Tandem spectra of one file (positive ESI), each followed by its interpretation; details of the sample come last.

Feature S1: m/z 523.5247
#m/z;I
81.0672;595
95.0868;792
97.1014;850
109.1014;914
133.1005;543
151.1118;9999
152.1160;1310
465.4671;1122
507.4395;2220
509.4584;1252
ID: Ion formula C33H67N2O2+; adduct and structure open. This ion alone may not settle the call. Eluted at 19.0 min.
Annotated peaks: 465.4671 = C31H61O2+ (C2H6N2 lost); 151.1118 = C10H15O+; 133.1005 = C10H13+; 109.1014 = C8H13+; 97.1014 = C7H13+

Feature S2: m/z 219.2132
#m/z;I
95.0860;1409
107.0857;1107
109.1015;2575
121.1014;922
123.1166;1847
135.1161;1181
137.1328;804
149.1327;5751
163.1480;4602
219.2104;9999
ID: Ion formula C16H27+; adduct and structure open. Eluted at 17.4 min.
Annotated peaks: 219.2104 = C16H27+ precursor; 163.1480 = C12H19+ (C4H8 lost); 137.1328 = C10H17+ (C6H10 lost); 135.1161 = C10H15+ (C6H12 lost); 123.1166 = C9H15+ (C7H12 lost); 109.1015 = C8H13+ (C8H14 lost); 107.0857 = C8H11+ (C8H16 lost); 95.0860 = C7H11+ (C9H16 lost)

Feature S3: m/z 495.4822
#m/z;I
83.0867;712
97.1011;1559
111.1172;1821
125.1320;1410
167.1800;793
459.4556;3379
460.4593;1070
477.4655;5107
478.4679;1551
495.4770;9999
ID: Ion formula C32H63O3+; adduct and structure open. Eluted at 18.2 min.
Annotated peaks: 495.4770 = C32H63O3+ precursor; 477.4655 = C32H61O2+ (H2O lost); 459.4556 = C32H59O+ (2 H2O lost); 167.1800 = C12H23+; 125.1320 = C9H17+; 111.1172 = C8H15+; 97.1011 = C7H13+

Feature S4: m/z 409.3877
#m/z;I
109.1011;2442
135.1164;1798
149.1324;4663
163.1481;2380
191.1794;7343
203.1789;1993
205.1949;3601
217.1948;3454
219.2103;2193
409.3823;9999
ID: Ion formula C30H49+; adduct and structure open. Eluted at 18.9 min.
Structure candidates, most likely first: beta-amyrin, CC1(C)CCC2(C)CCC3(C)C(=CCC4C5(C)CCC(O)C(C)(C)C5CCC43C)C2C1 as [M+H-H2O]+ (0.07); Dammarenediol II, CC(C)=CCCC(C)(O)C1CCC2(C)C1CCC1C3(C)CCC(O)C(C)(C)C3CCC12C as [M+H-2H2O]+ (0.06); something else (0.87)
Annotated peaks: 409.3823 = C30H49+ precursor; 219.2103 = C16H27+ (C14H22 lost); 217.1948 = C16H25+ (C14H24 lost); 205.1949 = C15H25+; 203.1789 = C15H23+; 191.1794 = C14H23+; 163.1481 = C12H19+; 135.1164 = C10H15+; 109.1011 = C8H13+

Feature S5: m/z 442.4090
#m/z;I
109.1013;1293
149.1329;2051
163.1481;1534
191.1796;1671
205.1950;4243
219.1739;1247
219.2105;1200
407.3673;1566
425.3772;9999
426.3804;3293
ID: Ion C30H52NO+, likely [M+NH4]+ of C30H48O; structure open. Eluted at 17.6 min.
Annotated peaks: 425.3772 = C30H49O+ (NH3 lost); 407.3673 = C30H47+ (H2O + NH3 lost); 219.2105 = C16H27+; 219.1739 = C15H23O+; 205.1950 = C15H25+; 191.1796 = C14H23+; 163.1481 = C12H19+; 109.1013 = C8H13+

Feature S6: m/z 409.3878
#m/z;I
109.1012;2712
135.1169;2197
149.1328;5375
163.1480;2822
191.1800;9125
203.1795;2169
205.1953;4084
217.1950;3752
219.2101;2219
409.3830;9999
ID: Ion formula C30H49+; adduct and structure open. Eluted at 18.9 min.
Structure candidates, most likely first: beta-amyrin, CC1(C)CCC2(C)CCC3(C)C(=CCC4C5(C)CCC(O)C(C)(C)C5CCC43C)C2C1 as [M+H-H2O]+ (0.07); Dammarenediol II, CC(C)=CCCC(C)(O)C1CCC2(C)C1CCC1C3(C)CCC(O)C(C)(C)C3CCC12C as [M+H-2H2O]+ (0.06); something else (0.87)
Annotated peaks: 409.3830 = C30H49+ precursor; 219.2101 = C16H27+ (C14H22 lost); 217.1950 = C16H25+ (C14H24 lost); 205.1953 = C15H25+; 203.1795 = C15H23+; 191.1800 = C14H23+; 163.1480 = C12H19+; 135.1169 = C10H15+; 109.1012 = C8H13+

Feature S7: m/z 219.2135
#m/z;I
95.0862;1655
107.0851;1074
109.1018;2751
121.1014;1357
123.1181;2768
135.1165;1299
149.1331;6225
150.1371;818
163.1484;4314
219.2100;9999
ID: Ion formula C16H27+; adduct and structure open. Eluted at 17.4 min.
Annotated peaks: 219.2100 = C16H27+ precursor; 163.1484 = C12H19+ (C4H8 lost); 135.1165 = C10H15+ (C6H12 lost); 109.1018 = C8H13+ (C8H14 lost); 107.0851 = C8H11+ (C8H16 lost); 95.0862 = C7H11+ (C9H16 lost)

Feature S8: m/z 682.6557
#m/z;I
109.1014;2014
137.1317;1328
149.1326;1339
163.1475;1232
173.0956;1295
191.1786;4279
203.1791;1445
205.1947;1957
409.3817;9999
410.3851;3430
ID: Ion C46H84NO2+, likely [M+NH4]+ of C46H80O2; structure open. Eluted at 18.2 min.
Annotated peaks: 409.3817 = C30H49+; 205.1947 = C15H25+; 203.1791 = C15H23+; 173.0956 = C12H13O+; 163.1475 = C12H19+; 137.1317 = C10H17+; 109.1014 = C8H13+

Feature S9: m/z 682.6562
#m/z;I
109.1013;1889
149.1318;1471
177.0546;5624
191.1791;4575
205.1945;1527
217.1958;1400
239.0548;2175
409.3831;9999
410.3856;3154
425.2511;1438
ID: Ion C46H84NO2+, likely [M+NH4]+ of C46H80O2; structure open. Eluted at 18.4 min.
Annotated peaks: 409.3831 = C30H49+; 217.1958 = C16H25+; 205.1945 = C15H25+; 191.1791 = C14H23+; 109.1013 = C8H13+

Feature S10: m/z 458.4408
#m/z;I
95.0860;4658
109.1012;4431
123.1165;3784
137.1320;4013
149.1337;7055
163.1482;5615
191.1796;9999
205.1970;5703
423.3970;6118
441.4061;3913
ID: Ion formula C31H56NO+; adduct and structure open. Eluted at 18.0 min.
Annotated peaks: 423.3970 = C31H51+ (H2O + NH3 lost); 191.1796 = C14H23+; 163.1482 = C12H19+; 137.1320 = C10H17+; 123.1165 = C9H15+; 109.1012 = C8H13+; 95.0860 = C7H11+

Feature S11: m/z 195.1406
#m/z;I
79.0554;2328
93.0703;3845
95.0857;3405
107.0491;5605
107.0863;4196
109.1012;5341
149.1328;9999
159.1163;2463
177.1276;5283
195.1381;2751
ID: Ion formula C12H19O2+; adduct and structure open. Eluted at 18.1 min.
Annotated peaks: 195.1381 = C12H19O2+ precursor; 177.1276 = C12H17O+ (H2O lost); 159.1163 = C12H15+ (2 H2O lost); 109.1012 = C8H13+ (C4H6O2 lost); 107.0863 = C8H11+ (C4H8O2 lost); 107.0491 = C7H7O+ (C5H12O lost); 95.0857 = C7H11+ (C5H8O2 lost); 93.0703 = C7H9+ (C5H10O2 lost)

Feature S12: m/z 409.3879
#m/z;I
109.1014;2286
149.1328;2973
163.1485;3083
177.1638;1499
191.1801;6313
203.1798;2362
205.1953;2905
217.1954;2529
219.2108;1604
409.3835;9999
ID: Ion formula C30H49+; adduct and structure open. Eluted at 17.4 min.
Structure candidates, most likely first: beta-amyrin, CC1(C)CCC2(C)CCC3(C)C(=CCC4C5(C)CCC(O)C(C)(C)C5CCC43C)C2C1 as [M+H-H2O]+ (0.07); Dammarenediol II, CC(C)=CCCC(C)(O)C1CCC2(C)C1CCC1C3(C)CCC(O)C(C)(C)C3CCC12C as [M+H-2H2O]+ (0.06); something else (0.87)
Annotated peaks: 409.3835 = C30H49+ precursor; 219.2108 = C16H27+ (C14H22 lost); 217.1954 = C16H25+ (C14H24 lost); 205.1953 = C15H25+; 203.1798 = C15H23+; 191.1801 = C14H23+; 177.1638 = C13H21+; 163.1485 = C12H19+; 109.1014 = C8H13+

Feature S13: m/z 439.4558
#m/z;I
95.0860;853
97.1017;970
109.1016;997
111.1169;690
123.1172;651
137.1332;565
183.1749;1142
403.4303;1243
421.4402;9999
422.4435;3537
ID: Ion C29H59O2+, likely [M+H]+ of C29H58O2; structure open. Likely class: Fatty Acyls. Eluted at 17.4 min.
Annotated peaks: 421.4402 = C29H57O+ (H2O lost); 403.4303 = C29H55+ (2 H2O lost); 183.1749 = C12H23O+; 137.1332 = C10H17+; 123.1172 = C9H15+; 111.1169 = C8H15+; 109.1016 = C8H13+; 97.1017 = C7H13+; 95.0860 = C7H11+

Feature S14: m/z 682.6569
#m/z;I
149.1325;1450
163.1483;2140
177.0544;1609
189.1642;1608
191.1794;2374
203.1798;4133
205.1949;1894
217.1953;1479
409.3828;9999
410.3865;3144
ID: Ion C46H84NO2+, likely [M+NH4]+ of C46H80O2; structure open. Eluted at 17.4 min.
Annotated peaks: 409.3828 = C30H49+; 217.1953 = C16H25+; 205.1949 = C15H25+; 203.1798 = C15H23+; 191.1794 = C14H23+; 189.1642 = C14H21+; 163.1483 = C12H19+

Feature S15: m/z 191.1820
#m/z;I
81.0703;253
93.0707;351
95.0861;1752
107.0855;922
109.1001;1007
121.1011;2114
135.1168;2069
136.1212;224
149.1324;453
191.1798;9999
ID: Ion formula C14H23+; adduct and structure open. Eluted at 17.4 min.
Annotated peaks: 191.1798 = C14H23+ precursor; 135.1168 = C10H15+ (C4H8 lost); 107.0855 = C8H11+ (C6H12 lost); 95.0861 = C7H11+ (C7H12 lost); 93.0707 = C7H9+ (C7H14 lost); 81.0703 = C6H9+ (C8H14 lost)

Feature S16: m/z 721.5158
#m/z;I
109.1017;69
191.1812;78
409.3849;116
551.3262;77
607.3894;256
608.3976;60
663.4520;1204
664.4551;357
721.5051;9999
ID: No annotation. Eluted at 19.3 min.

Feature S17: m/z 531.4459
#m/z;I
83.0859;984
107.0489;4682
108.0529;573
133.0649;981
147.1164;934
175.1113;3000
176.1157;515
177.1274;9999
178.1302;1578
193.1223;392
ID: C34H59O4+ fits the precursor and fragments; [M+H]+ of C34H58O4. Structure not assigned. Eluted at 18.6 min.
Annotated peaks: 177.1274 = C12H17O+; 175.1113 = C12H15O+; 133.0649 = C9H9O+; 107.0489 = C7H7O+; 83.0859 = C6H11+

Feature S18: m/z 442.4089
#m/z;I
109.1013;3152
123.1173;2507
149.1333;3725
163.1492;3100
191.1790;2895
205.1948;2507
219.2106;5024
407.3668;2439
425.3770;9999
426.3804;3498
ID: Ion C30H52NO+, likely [M+NH4]+ of C30H48O; structure open. Eluted at 17.5 min.
Annotated peaks: 425.3770 = C30H49O+ (NH3 lost); 407.3668 = C30H47+ (H2O + NH3 lost); 219.2106 = C16H27+; 205.1948 = C15H25+; 191.1790 = C14H23+; 163.1492 = C12H19+; 123.1173 = C9H15+; 109.1013 = C8H13+

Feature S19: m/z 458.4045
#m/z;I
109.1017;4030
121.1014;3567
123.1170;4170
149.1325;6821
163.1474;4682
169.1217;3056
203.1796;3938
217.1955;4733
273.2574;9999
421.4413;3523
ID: Ion C30H52NO2+, likely [M+NH4]+ of C30H48O2; structure open. Likely class: Prenol lipids. Eluted at 17.8 min.
Annotated peaks: 273.2574 = C20H33+ (C10H19NO2 lost); 217.1955 = C16H25+; 203.1796 = C15H23+; 169.1217 = C10H17O2+; 163.1474 = C12H19+; 123.1170 = C9H15+; 109.1017 = C8H13+

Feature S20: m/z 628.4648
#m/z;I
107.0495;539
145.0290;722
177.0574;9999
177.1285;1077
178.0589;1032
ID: Not annotated. Eluted at 17.2 min.

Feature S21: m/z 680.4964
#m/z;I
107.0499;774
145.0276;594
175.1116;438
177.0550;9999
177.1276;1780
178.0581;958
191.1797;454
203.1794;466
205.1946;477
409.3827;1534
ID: Ion C42H66NO6+, likely [M+NH4]+ of C42H62O6; structure open. Eluted at 17.7 min.
Annotated peaks: 409.3827 = C30H49+; 205.1946 = C15H25+; 203.1794 = C15H23+; 191.1797 = C14H23+; 177.1276 = C12H17O+; 177.0550 = C10H9O3+; 175.1116 = C12H15O+; 145.0276 = C9H5O2+; 107.0499 = C7H7O+

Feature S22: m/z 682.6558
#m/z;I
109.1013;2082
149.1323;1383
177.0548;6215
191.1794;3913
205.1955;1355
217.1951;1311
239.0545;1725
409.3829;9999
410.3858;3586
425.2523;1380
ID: Ion C46H84NO2+, likely [M+NH4]+ of C46H80O2; structure open. Eluted at 18.4 min.
Annotated peaks: 409.3829 = C30H49+; 217.1951 = C16H25+; 205.1955 = C15H25+; 191.1794 = C14H23+; 109.1013 = C8H13+

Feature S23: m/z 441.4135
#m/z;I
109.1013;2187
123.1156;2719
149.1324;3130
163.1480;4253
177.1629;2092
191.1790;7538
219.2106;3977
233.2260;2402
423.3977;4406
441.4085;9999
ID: Ion C31H53O+, likely [M+H]+ of C31H52O; structure open. Eluted at 18.0 min.
Annotated peaks: 441.4085 = C31H53O+ precursor; 423.3977 = C31H51+ (H2O lost); 233.2260 = C17H29+; 219.2106 = C16H27+; 191.1790 = C14H23+; 163.1480 = C12H19+; 109.1013 = C8H13+

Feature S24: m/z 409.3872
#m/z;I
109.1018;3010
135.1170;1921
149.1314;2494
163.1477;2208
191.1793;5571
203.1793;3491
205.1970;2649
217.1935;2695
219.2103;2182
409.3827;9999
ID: Ion formula C30H49+; adduct and structure open. Eluted at 19.5 min.
Structure candidates, most likely first: beta-amyrin, CC1(C)CCC2(C)CCC3(C)C(=CCC4C5(C)CCC(O)C(C)(C)C5CCC43C)C2C1 as [M+H-H2O]+ (0.07); Dammarenediol II, CC(C)=CCCC(C)(O)C1CCC2(C)C1CCC1C3(C)CCC(O)C(C)(C)C3CCC12C as [M+H-2H2O]+ (0.06); something else (0.87)
Annotated peaks: 409.3827 = C30H49+ precursor; 219.2103 = C16H27+ (C14H22 lost); 203.1793 = C15H23+; 191.1793 = C14H23+; 163.1477 = C12H19+; 135.1170 = C10H15+; 109.1018 = C8H13+

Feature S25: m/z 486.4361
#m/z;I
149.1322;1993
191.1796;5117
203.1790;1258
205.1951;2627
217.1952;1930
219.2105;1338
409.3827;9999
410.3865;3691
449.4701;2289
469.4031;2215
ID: Ion C32H56NO2+, likely [M+NH4]+ of C32H52O2; structure open. Likely class: Prenol lipids. Eluted at 18.9 min.
Structure candidates for C32H52O2 [M+NH4]+, most likely first: lupeol acetate, C=C(C)C1CCC2(C)CCC3(C)C(CCC4C5(C)CCC(OC(C)=O)C(C)(C)C5CCC43C)C12 (0.18); taraxasterol acetate, C=C1CCC2(C)CCC3(C)C(CCC4C5(C)CCC(OC(C)=O)C(C)(C)C5CCC43C)C2C1C (0.12); Germanicol acetate, CC(=O)OC1CCC2(C)C(CCC3(C)C2CCC2C4=CC(C)(C)CCC4(C)CCC23C)C1(C)C (0.09); something else (0.61)
Annotated peaks: 469.4031 = C32H53O2+ (NH3 lost); 409.3827 = C30H49+ (C2H7NO2 lost); 219.2105 = C16H27+; 217.1952 = C16H25+; 205.1951 = C15H25+; 203.1790 = C15H23+; 191.1796 = C14H23+

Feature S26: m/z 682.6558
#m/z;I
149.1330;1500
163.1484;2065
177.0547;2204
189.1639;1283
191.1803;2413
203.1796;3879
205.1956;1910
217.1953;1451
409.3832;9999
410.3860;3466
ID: Ion C46H84NO2+, likely [M+NH4]+ of C46H80O2; structure open. Eluted at 17.4 min.
Annotated peaks: 409.3832 = C30H49+; 217.1953 = C16H25+; 205.1956 = C15H25+; 203.1796 = C15H23+; 191.1803 = C14H23+; 189.1639 = C14H21+; 163.1484 = C12H19+

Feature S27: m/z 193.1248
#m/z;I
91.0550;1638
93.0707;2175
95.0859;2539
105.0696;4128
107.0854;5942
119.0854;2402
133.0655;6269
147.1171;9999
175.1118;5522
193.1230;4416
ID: Ion formula C12H17O2+; adduct and structure open. Eluted at 17.3 min.
Annotated peaks: 193.1230 = C12H17O2+ precursor; 175.1118 = C12H15O+ (H2O lost); 133.0655 = C9H9O+ (C3H8O lost); 119.0854 = C9H11+ (C3H6O2 lost); 107.0854 = C8H11+ (C4H6O2 lost); 105.0696 = C8H9+ (C4H8O2 lost); 95.0859 = C7H11+ (C5H6O2 lost); 93.0707 = C7H9+ (C5H8O2 lost); 91.0550 = C7H7+ (C5H10O2 lost)

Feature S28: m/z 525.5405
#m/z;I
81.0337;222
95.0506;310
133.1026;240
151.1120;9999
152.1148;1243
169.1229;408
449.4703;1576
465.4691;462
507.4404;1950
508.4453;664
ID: Ion formula C33H69N2O2+; adduct and structure open. This ion alone may not settle the call. Eluted at 19.0 min.
Annotated peaks: 465.4691 = C31H61O2+ (C2H8N2 lost); 449.4703 = C31H61O+ (C2H8N2O lost); 169.1229 = C10H17O2+; 151.1120 = C10H15O+

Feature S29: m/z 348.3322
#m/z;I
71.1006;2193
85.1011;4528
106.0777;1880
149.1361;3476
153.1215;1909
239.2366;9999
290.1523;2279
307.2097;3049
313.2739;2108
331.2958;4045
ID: Unknown. Eluted at 18.9 min.

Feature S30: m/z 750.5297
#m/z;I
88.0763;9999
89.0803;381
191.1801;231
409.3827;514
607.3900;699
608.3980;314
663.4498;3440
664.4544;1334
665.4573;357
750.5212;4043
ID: Unknown. Eluted at 19.3 min.

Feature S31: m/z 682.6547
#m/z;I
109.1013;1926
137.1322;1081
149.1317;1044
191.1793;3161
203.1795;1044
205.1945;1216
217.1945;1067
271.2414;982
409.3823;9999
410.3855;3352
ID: Ion C46H84NO2+, likely [M+NH4]+ of C46H80O2; structure open. Eluted at 18.2 min.
Annotated peaks: 409.3823 = C30H49+; 271.2414 = C20H31+; 217.1945 = C16H25+; 205.1945 = C15H25+; 203.1795 = C15H23+; 191.1793 = C14H23+; 137.1322 = C10H17+; 109.1013 = C8H13+

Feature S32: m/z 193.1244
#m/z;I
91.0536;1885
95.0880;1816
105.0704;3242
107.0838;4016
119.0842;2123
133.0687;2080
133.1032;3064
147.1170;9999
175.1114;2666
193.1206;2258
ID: Ion formula C12H17O2+; adduct and structure open. Eluted at 17.9 min.
Structure candidates for C12H16O2 [M+H]+, most likely first: Senkyunolide A, CCCCC1OC(=O)C2=C1CCC=C2 (0.38); something else (0.62)
Annotated peaks: 193.1206 = C12H17O2+ precursor; 175.1114 = C12H15O+ (H2O lost); 105.0704 = C8H9+ (C4H8O2 lost); 91.0536 = C7H7+ (C5H10O2 lost)

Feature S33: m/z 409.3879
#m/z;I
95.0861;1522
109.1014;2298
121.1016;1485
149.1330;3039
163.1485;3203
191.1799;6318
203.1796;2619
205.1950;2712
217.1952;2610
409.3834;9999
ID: Ion formula C30H49+; adduct and structure open. Eluted at 17.4 min.
Structure candidates, most likely first: beta-amyrin, CC1(C)CCC2(C)CCC3(C)C(=CCC4C5(C)CCC(O)C(C)(C)C5CCC43C)C2C1 as [M+H-H2O]+ (0.07); Dammarenediol II, CC(C)=CCCC(C)(O)C1CCC2(C)C1CCC1C3(C)CCC(O)C(C)(C)C3CCC12C as [M+H-2H2O]+ (0.06); something else (0.87)
Annotated peaks: 409.3834 = C30H49+ precursor; 217.1952 = C16H25+ (C14H24 lost); 205.1950 = C15H25+; 203.1796 = C15H23+; 191.1799 = C14H23+; 163.1485 = C12H19+; 109.1014 = C8H13+; 95.0861 = C7H11+

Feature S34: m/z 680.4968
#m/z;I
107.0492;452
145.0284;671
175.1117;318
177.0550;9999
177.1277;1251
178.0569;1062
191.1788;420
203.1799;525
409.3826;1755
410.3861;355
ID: Ion C42H66NO6+, likely [M+NH4]+ of C42H62O6; structure open. Eluted at 17.7 min.
Annotated peaks: 409.3826 = C30H49+; 203.1799 = C15H23+; 191.1788 = C14H23+; 177.1277 = C12H17O+; 177.0550 = C10H9O3+; 145.0284 = C9H5O2+; 107.0492 = C7H7O+

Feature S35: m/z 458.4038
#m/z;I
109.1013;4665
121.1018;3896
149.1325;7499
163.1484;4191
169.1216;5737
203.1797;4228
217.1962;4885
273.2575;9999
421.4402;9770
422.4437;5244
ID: Ion C30H52NO2+, likely [M+NH4]+ of C30H48O2; structure open. Likely class: Prenol lipids. Eluted at 17.6 min.
Annotated peaks: 273.2575 = C20H33+ (C10H19NO2 lost); 217.1962 = C16H25+; 203.1797 = C15H23+; 169.1216 = C10H17O2+; 163.1484 = C12H19+; 109.1013 = C8H13+

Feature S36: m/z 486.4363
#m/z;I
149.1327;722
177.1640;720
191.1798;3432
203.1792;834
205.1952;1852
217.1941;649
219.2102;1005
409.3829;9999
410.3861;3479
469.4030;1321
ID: Ion C32H56NO2+, likely [M+NH4]+ of C32H52O2; structure open. Likely class: Prenol lipids. Eluted at 19.2 min.
Structure candidates for C32H52O2 [M+NH4]+, most likely first: lupeol acetate, C=C(C)C1CCC2(C)CCC3(C)C(CCC4C5(C)CCC(OC(C)=O)C(C)(C)C5CCC43C)C12 (0.19); taraxasterol acetate, C=C1CCC2(C)CCC3(C)C(CCC4C5(C)CCC(OC(C)=O)C(C)(C)C5CCC43C)C2C1C (0.12); Germanicol acetate, CC(=O)OC1CCC2(C)C(CCC3(C)C2CCC2C4=CC(C)(C)CCC4(C)CCC23C)C1(C)C (0.09); something else (0.60)
Annotated peaks: 469.4030 = C32H53O2+ (NH3 lost); 409.3829 = C30H49+ (C2H7NO2 lost); 219.2102 = C16H27+; 205.1952 = C15H25+; 203.1792 = C15H23+; 191.1798 = C14H23+; 177.1640 = C13H21+

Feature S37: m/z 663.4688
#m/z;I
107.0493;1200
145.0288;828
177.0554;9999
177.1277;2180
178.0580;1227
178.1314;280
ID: Ion formula C42H63O6+; adduct and structure open. Eluted at 17.5 min.
Annotated peaks: 177.1277 = C12H17O+; 177.0554 = C10H9O3+; 145.0288 = C9H5O2+; 107.0493 = C7H7O+

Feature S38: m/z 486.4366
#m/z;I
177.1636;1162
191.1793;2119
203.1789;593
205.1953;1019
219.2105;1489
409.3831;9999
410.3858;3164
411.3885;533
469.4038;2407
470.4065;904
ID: Ion C32H56NO2+, likely [M+NH4]+ of C32H52O2; structure open. Likely class: Prenol lipids. Eluted at 19.1 min.
Structure candidates for C32H52O2 [M+NH4]+, most likely first: lupeol acetate, C=C(C)C1CCC2(C)CCC3(C)C(CCC4C5(C)CCC(OC(C)=O)C(C)(C)C5CCC43C)C12 (0.19); taraxasterol acetate, C=C1CCC2(C)CCC3(C)C(CCC4C5(C)CCC(OC(C)=O)C(C)(C)C5CCC43C)C2C1C (0.12); Germanicol acetate, CC(=O)OC1CCC2(C)C(CCC3(C)C2CCC2C4=CC(C)(C)CCC4(C)CCC23C)C1(C)C (0.09); something else (0.60)
Annotated peaks: 469.4038 = C32H53O2+ (NH3 lost); 409.3831 = C30H49+ (C2H7NO2 lost); 219.2105 = C16H27+; 205.1953 = C15H25+; 203.1789 = C15H23+; 191.1793 = C14H23+; 177.1636 = C13H21+

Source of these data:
Species: Euphorbia hyssopifolia
MS platform: Maxis II q-TOF
Preparation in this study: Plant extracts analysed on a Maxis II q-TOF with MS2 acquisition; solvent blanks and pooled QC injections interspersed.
Material: stem
Data set: Various plant parts
Tags: Euphorbia, LC-MS
